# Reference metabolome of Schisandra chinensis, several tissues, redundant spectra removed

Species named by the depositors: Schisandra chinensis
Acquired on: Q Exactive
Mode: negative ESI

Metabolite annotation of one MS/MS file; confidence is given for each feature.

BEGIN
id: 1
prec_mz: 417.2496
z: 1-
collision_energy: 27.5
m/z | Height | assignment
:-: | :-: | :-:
417.2508 | 389 | C21H37O8- precursor
179.0565 | 46 | C6H11O6-
161.0458 | 450 | C6H9O5-
159.0300 | 113 | C6H7O5-
143.0353 | 49 | C6H7O4-
119.0351 | 182 | C4H7O4-
113.0246 | 435 | C5H5O3-
101.0245 | 687 | C4H5O3-
99.0088 | 120 | C4H3O3-
95.0141 | 72 | C5H3O2-
89.0245 | 397 | C3H5O3-
85.0296 | 447 | C4H5O2-
83.0139 | 101 | C4H3O2-
73.0295 | 238 | C3H5O2-
71.0139 | 999 | C3H3O2-
59.0138 | 591 | C2H3O2-
57.0345 | 55 | C3H5O-
55.0187 | 60 | C3H3O-
END
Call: Ion formula C21H37O8-; adduct and structure open. Likely class: Prenol lipids.

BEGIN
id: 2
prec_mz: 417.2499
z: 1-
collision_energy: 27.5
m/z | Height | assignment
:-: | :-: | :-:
417.2499 | 604 | C21H37O8- precursor
255.1965 | 112 | C15H27O3-
179.0561 | 145 | C6H11O6-
161.0457 | 228 | C6H9O5-
143.0353 | 74 | C6H7O4-
131.0350 | 46 | C5H7O4-
119.0351 | 364 | C4H7O4-
113.0246 | 410 | C5H5O3-
101.0245 | 634 | C4H5O3-
95.0139 | 72 | C5H3O2-
89.0245 | 804 | C3H5O3-
87.0088 | 56 | C3H3O3-
85.0296 | 280 | C4H5O2-
83.0141 | 67 | C4H3O2-
73.0296 | 129 | C3H5O2-
72.9930 | 59 | C2HO3-
71.0139 | 934 | C3H3O2-
59.0138 | 999 | C2H3O2-
END
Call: Ion formula C21H37O8-; adduct and structure open.

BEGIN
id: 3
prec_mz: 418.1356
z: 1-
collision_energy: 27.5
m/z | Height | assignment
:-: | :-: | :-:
401.0541 | 24 | 
327.1087 | 198 | C15H19O8-
246.9001 | 23 | 
197.0828 | 24 | 
195.0662 | 231 | C10H11O4-
180.0425 | 49 | 
179.0712 | 72 | C10H11O3-
166.0595 | 50 | 
165.0558 | 999 | C9H9O3-
164.0480 | 234 | C9H8O3-•
161.0458 | 35 | 
150.0323 | 325 | C8H6O3-•
149.0244 | 242 | C8H5O3-
121.0297 | 40 | C7H5O2-
87.0087 | 23 | 
85.0291 | 22 | 
71.0139 | 33 | 
59.0138 | 159 | C2H3O2-
END
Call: The ion is best explained as C17H24NO11-.

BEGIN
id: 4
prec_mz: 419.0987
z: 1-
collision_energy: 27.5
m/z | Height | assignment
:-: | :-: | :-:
419.0983 | 458 | C20H19O10- precursor
163.0404 | 20 | 
153.0196 | 175 | C7H5O4-
152.0116 | 518 | C7H4O4-•
151.0402 | 27 | 
121.0297 | 48 | C7H5O2-
109.0300 | 145 | C6H5O2-
108.0218 | 999 | C6H4O2-•
END
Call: C20H19O10-; most likely C20H20O10 as [M-H]-. No structure assigned.
Ranked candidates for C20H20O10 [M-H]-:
  O=C(OCC1OC(Oc2ccc(O)c(C(=O)O)c2)C(O)C(O)C1O)c1ccccc1, p=0.47
  something else, p=0.53

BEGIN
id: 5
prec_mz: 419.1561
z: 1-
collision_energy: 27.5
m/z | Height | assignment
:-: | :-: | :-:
273.0476 | 71 | C7H13O11-
257.1035 | 183 | C12H17O6-
239.0927 | 35 | 
213.1138 | 32 | 
197.0821 | 121 | C10H13O4-
195.1032 | 35 | 
182.0586 | 32 | 
179.0713 | 37 | 
164.0481 | 35 | 
115.0403 | 37 | 
113.0247 | 55 | C5H5O3-
101.0246 | 45 | C4H5O3-
89.0245 | 74 | C3H5O3-
85.0296 | 69 | C4H5O2-
73.0295 | 31 | 
71.0139 | 82 | C3H3O2-
61.9883 | 49 | 
59.0138 | 999 | C2H3O2-
END
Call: C18H27O11-; most likely C18H28O11 as [M-H]-. No structure assigned.

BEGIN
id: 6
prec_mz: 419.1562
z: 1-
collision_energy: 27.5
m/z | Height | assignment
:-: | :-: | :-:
377.0719 | 25 | 
273.0468 | 204 | C7H13O11-
255.0363 | 26 | 
203.0198 | 31 | 
197.0820 | 292 | C10H13O4-
195.0146 | 63 | C5H7O8-
179.0714 | 492 | C10H11O3-
168.9993 | 22 | 
165.0522 | 32 | 
164.0480 | 569 | C9H8O3-•
121.0296 | 187 | C7H5O2-
119.0508 | 22 | 
59.0138 | 999 | C2H3O2-
END
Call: Tentative composition C18H27O11-.

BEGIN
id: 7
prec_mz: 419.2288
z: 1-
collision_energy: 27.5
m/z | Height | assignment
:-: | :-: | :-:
227.1661 | 30 | 
88.9883 | 20 | 
71.0138 | 24 | 
59.0138 | 999 | C2H3O2-
END
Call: Tentative composition C20H35O9-.

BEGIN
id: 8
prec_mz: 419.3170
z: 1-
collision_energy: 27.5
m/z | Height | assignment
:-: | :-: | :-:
419.3163 | 999 | C26H43O4- precursor
375.3271 | 345 | C25H43O2-
357.3158 | 410 | C25H41O-
347.3311 | 92 | 
335.2973 | 105 | 
333.3171 | 159 | C23H41O-
326.8864 | 98 | 
307.3008 | 118 | C21H39O-
249.9060 | 101 | 
180.9850 | 98 | 
151.0758 | 111 | C9H11O2-
136.0527 | 137 | C8H8O2-•
129.0533 | 99 | 
END
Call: Ion formula C26H43O4-; adduct and structure open.

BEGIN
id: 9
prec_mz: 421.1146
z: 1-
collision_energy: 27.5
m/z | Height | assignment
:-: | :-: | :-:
421.1142 | 169 | C20H21O10- precursor
308.0868 | 29 | 
307.0826 | 331 | C15H15O7-
163.0403 | 122 | C9H7O3-
146.0332 | 46 | 
145.0296 | 999 | C9H5O2-
119.0503 | 122 | C8H7O-
117.0348 | 297 | C8H5O-
113.0246 | 109 | C5H5O3-
101.0243 | 29 | 
85.0300 | 32 | 
71.0138 | 49 | C3H3O2-
59.0139 | 37 | 
57.0346 | 64 | C3H5O-
END
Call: C20H21O10-; most likely C20H22O10 as [M-H]-. No structure assigned.

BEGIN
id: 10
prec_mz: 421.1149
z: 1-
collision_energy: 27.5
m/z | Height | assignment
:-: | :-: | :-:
421.1142 | 176 | C20H21O10- precursor
308.0859 | 32 | 
307.0826 | 329 | C15H15O7-
163.0402 | 135 | C9H7O3-
146.0330 | 44 | 
145.0296 | 999 | C9H5O2-
119.0504 | 124 | C8H7O-
117.0348 | 276 | C8H5O-
113.0246 | 142 | C5H5O3-
85.0296 | 22 | 
71.0139 | 35 | 
57.0345 | 53 | C3H5O-
END
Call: C20H21O10-; most likely C20H22O10 as [M-H]-. No structure assigned.

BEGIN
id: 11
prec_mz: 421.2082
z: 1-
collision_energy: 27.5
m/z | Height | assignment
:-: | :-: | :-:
421.2082 | 999 | C19H33O10- precursor
259.1551 | 196 | C13H23O5-
241.1448 | 200 | C13H21O4-
179.1077 | 283 | C11H15O2-
167.1079 | 62 | C10H15O2-
143.1079 | 454 | C8H15O2-
141.0923 | 501 | C8H13O2-
123.0817 | 177 | C8H11O-
119.0350 | 125 | C4H7O4-
113.0246 | 124 | C5H5O3-
101.0245 | 214 | C4H5O3-
98.0375 | 164 | 
89.0245 | 304 | C3H5O3-
85.0294 | 88 | C4H5O2-
73.0295 | 99 | C3H5O2-
71.0503 | 142 | C4H7O-
71.0139 | 324 | C3H3O2-
59.0138 | 565 | C2H3O2-
END
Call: C19H33O10-; most likely C19H34O10 as [M-H]-. No structure assigned.

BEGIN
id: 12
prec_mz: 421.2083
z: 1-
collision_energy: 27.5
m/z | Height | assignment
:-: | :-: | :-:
421.2097 | 720 | C19H33O10- precursor
259.1546 | 230 | C13H23O5-
259.1185 | 580 | C12H19O6-
241.1442 | 129 | C13H21O4-
179.1079 | 222 | C11H15O2-
143.1077 | 313 | C8H15O2-
141.0923 | 362 | C8H13O2-
141.0557 | 161 | C7H9O3-
123.0816 | 128 | C8H11O-
119.0352 | 180 | C4H7O4-
113.0245 | 157 | C5H5O3-
101.0245 | 218 | C4H5O3-
97.0661 | 258 | C6H9O-
89.0246 | 352 | C3H5O3-
73.0295 | 130 | C3H5O2-
71.0502 | 155 | C4H7O-
71.0139 | 391 | C3H3O2-
59.0138 | 999 | C2H3O2-
END
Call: Ion formula C19H33O10-; adduct and structure open.
